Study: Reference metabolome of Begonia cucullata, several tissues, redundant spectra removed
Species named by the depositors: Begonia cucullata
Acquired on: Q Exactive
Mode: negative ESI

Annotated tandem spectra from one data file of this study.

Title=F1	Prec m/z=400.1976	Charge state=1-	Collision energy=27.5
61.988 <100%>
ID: Ion formula C19H30NO8-; adduct and structure open.

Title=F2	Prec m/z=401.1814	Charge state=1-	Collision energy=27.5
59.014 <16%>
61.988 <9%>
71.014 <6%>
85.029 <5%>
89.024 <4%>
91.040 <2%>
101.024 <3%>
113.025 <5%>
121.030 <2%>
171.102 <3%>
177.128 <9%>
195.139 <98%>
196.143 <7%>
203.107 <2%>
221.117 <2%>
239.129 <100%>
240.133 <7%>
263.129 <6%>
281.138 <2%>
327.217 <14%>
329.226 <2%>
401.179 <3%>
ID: C19H29O9-; most likely C19H30O9 as [M-H]-. No structure assigned.

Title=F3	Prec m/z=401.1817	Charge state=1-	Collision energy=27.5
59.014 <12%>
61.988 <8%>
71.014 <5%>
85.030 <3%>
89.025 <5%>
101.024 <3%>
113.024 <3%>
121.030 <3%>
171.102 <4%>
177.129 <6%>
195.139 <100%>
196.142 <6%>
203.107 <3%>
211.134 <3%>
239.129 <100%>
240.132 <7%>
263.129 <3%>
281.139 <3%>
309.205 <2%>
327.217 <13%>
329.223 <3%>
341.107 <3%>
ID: Main product ions: 239.129 C13H19O4-, 195.139 C12H19O2-, 177.129 C12H17O-, 89.025 C3H5O3-, 71.014 C3H3O2-, 59.014 C2H3O2-. C19H29O9-; most likely C19H30O9 as [M-H]-. No structure assigned.

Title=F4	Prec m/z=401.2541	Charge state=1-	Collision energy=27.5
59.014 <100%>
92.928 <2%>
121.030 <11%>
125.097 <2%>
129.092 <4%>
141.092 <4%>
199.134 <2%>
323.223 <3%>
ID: Ion formula C21H37O7-; adduct and structure open.

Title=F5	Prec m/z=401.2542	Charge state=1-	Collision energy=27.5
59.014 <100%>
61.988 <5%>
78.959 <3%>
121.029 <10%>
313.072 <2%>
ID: Ion formula C21H37O7-; adduct and structure open.

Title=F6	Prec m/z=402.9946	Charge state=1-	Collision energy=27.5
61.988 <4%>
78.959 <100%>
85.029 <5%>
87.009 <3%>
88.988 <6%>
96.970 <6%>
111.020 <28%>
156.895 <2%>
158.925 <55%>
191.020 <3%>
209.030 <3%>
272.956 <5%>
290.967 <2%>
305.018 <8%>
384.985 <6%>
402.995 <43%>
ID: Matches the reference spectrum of Uridine 5'-diphosphate. Formula C9H14N2O12P2, ion [M-H]-, structure O=c1nc(O)ccn1C1OC(COP(=O)(O)OP(=O)(O)O)C(O)C1O. Compound class: Nucleosides, nucleotides, and analogues > Pyrimidine nucleotides.

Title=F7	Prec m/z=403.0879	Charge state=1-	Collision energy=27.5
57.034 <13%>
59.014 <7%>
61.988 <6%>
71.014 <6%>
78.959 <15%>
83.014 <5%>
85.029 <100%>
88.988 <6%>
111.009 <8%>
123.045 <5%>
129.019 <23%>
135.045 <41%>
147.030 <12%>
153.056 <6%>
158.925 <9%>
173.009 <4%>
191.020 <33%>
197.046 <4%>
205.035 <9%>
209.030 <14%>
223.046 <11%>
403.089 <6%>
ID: Assigned ions: 191.020 C6H7O7-, 135.045 C8H7O2-, 85.029 C4H5O2-. C16H19O12-; most likely C16H20O12 as [M-H]-. No structure assigned.
Chance of each structure for C16H20O12 [M-H]-: COc1cc(C(O)CC(=O)OC(C(=O)O)C(O)C(O)C(O)C(=O)O)ccc1O (in silico), p=0.11 | COc1cc(CCC(=O)OC(C(=O)O)C(O)C(O)C(O)C(=O)O)c(O)cc1O (in silico), p=0.03 | none of these, p=0.86

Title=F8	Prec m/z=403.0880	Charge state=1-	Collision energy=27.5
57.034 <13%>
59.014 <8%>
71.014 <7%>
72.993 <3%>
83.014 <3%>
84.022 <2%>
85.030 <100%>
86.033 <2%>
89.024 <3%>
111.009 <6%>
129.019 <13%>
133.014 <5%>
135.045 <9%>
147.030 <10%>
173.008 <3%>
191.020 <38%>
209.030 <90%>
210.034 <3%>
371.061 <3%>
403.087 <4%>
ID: C16H19O12-; most likely C16H20O12 as [M-H]-. No structure assigned.
Chance of each structure for C16H20O12 [M-H]-: COc1cc(C(O)CC(=O)OC(C(=O)O)C(O)C(O)C(O)C(=O)O)ccc1O (in silico), p=0.11 | COc1cc(CCC(=O)OC(C(=O)O)C(O)C(O)C(O)C(=O)O)c(O)cc1O (in silico), p=0.03 | none of these, p=0.86

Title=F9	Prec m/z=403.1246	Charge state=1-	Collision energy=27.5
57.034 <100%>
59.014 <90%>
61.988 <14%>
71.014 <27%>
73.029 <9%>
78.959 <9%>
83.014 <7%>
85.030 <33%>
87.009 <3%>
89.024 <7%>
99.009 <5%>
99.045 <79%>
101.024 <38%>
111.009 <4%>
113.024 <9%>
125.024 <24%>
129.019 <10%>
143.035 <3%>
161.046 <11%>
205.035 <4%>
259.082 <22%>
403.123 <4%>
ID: Main product ions: 99.045 C5H7O2-, 59.014 C2H3O2-, 57.034 C3H5O-. Ion formula C17H23O11-; adduct and structure open.

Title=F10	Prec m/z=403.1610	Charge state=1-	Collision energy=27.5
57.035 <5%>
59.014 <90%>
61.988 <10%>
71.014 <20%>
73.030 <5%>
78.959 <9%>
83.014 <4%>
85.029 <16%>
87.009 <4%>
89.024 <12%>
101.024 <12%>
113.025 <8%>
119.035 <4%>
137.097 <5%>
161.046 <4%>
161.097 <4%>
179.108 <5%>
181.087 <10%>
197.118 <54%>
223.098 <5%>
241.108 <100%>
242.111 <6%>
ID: Ion formula C18H27O10-; adduct and structure open.

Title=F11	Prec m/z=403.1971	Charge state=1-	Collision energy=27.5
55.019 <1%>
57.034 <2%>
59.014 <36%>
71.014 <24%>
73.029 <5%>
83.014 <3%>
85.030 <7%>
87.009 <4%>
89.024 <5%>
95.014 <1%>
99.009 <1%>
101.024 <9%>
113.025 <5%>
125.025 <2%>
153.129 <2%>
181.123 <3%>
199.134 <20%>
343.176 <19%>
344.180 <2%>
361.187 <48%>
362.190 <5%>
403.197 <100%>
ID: Ion formula C19H31O9-; adduct and structure open.

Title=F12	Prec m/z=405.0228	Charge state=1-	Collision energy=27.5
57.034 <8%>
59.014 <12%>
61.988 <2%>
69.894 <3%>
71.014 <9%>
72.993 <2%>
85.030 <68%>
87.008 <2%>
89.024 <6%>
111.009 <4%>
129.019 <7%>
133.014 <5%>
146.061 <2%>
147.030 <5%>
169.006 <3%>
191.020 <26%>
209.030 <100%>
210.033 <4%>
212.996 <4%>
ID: C15H14ClO11-; most likely C15H15ClO11 as [M-H]-. No structure assigned. Class: Organooxygen compounds.

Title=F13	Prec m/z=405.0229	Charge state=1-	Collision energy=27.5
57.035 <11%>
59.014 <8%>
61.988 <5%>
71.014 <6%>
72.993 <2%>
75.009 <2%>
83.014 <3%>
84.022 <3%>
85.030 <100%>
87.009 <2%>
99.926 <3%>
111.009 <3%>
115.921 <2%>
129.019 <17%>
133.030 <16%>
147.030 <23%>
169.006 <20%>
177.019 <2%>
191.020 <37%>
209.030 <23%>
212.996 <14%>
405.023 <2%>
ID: C15H14ClO11-; most likely C15H15ClO11 as [M-H]-. No structure assigned. Class: Organooxygen compounds.

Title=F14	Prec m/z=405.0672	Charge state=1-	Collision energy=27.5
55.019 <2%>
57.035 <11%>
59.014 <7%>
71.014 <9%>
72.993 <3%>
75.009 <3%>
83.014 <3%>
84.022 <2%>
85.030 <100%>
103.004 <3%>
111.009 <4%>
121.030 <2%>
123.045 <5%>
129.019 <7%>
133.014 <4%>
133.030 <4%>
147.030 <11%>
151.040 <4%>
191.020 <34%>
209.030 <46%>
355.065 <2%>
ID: Formula only (level 4): C15H18O13, [M-H]-.

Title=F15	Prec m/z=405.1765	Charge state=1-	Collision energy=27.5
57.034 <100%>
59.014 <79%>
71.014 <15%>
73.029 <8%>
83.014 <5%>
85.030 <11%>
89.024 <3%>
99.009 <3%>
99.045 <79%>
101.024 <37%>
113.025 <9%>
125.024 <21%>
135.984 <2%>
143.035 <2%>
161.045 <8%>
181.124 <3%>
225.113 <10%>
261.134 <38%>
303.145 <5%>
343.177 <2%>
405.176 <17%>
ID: C18H29O10-; most likely C18H30O10 as [M-H]-. No structure assigned. Class: Saccharolipids.

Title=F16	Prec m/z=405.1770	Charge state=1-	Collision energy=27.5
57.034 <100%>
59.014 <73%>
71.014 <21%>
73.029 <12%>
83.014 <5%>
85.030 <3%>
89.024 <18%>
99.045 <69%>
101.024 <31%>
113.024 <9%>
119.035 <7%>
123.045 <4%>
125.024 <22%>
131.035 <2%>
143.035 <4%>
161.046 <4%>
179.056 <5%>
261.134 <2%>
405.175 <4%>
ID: C18H29O10-; most likely C18H30O10 as [M-H]-. No structure assigned. Class: Saccharolipids.

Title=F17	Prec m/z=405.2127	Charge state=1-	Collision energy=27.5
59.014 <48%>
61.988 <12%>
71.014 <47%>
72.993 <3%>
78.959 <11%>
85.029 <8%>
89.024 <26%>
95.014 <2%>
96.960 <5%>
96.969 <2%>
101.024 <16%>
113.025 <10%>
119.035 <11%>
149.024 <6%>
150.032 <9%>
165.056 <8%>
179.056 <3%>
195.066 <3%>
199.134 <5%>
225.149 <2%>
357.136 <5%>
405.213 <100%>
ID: Peaks explained: 119.035 C4H7O4-, 113.025 C5H5O3-, 101.024 C4H5O3-, 89.024 C3H5O3-, 71.014 C3H3O2-, 59.014 C2H3O2-. Ion formula C19H33O9-; adduct and structure open.

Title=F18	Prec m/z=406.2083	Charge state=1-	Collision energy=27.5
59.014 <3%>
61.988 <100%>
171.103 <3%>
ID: Tentative composition C18H32NO9-.

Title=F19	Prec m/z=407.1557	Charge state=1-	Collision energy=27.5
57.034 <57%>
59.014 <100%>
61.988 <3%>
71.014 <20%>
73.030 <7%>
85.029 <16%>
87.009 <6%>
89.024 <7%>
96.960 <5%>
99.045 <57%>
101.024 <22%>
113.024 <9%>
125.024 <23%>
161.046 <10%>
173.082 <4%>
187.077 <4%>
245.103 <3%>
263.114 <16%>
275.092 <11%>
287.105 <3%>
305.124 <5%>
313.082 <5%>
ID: Ion formula C17H27O11-; adduct and structure open.

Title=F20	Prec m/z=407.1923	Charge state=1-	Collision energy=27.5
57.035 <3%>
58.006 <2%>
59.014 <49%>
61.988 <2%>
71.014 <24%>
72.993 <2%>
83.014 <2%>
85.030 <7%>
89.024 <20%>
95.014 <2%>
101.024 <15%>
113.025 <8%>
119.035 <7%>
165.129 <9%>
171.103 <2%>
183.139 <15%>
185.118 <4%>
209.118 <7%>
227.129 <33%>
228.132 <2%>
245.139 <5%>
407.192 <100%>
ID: Ion formula C18H31O10-; adduct and structure open. Class: Fatty Acyls.

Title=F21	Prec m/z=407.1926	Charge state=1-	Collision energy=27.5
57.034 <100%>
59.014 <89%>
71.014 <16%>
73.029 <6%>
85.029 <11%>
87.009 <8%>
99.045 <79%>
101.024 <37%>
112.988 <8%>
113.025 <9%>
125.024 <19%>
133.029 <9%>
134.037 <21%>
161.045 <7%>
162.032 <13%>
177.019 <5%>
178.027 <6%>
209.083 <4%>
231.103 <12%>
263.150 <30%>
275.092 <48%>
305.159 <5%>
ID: Main product ions: 275.092 C15H15O5-, 99.045 C5H7O2-, 59.014 C2H3O2-, 57.034 C3H5O-. C18H31O10-; most likely C18H32O10 as [M-H]-. No structure assigned. Class: Saccharolipids.

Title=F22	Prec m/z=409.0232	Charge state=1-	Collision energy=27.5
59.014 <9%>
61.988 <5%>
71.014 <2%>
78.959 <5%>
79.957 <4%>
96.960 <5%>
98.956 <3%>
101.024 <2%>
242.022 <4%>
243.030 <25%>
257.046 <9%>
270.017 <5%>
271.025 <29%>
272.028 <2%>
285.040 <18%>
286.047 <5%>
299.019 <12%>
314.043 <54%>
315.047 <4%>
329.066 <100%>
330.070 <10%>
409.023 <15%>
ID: C17H13O10S-; most likely C17H14O10S as [M-H]-. No structure assigned.

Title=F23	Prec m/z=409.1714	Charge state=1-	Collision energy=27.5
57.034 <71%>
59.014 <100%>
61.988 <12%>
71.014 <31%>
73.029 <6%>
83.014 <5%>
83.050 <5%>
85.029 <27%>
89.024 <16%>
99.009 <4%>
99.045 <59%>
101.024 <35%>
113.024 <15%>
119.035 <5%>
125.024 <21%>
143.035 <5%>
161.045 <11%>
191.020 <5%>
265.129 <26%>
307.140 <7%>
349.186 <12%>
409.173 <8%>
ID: Ion formula C17H29O11-; adduct and structure open.

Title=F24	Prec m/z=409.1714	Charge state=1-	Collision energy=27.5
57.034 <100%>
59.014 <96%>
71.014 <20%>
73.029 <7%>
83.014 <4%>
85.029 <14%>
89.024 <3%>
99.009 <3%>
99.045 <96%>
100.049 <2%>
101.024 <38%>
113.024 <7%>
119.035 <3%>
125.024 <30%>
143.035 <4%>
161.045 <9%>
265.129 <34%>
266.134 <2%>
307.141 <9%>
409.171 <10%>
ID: Assigned ions: 99.045 C5H7O2-, 59.014 C2H3O2-, 57.034 C3H5O-. Ion formula C17H29O11-; adduct and structure open.

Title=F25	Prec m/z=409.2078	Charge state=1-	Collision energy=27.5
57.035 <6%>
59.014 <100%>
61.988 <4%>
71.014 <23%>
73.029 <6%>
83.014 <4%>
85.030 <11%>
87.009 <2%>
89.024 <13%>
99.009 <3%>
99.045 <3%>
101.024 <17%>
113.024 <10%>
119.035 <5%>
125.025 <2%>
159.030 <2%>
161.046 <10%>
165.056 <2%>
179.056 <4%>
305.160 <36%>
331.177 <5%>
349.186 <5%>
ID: Main product ions: 305.160 C14H25O7-, 101.024 C4H5O3-, 71.014 C3H3O2-, 59.014 C2H3O2-. Ion formula C18H33O10-; adduct and structure open.
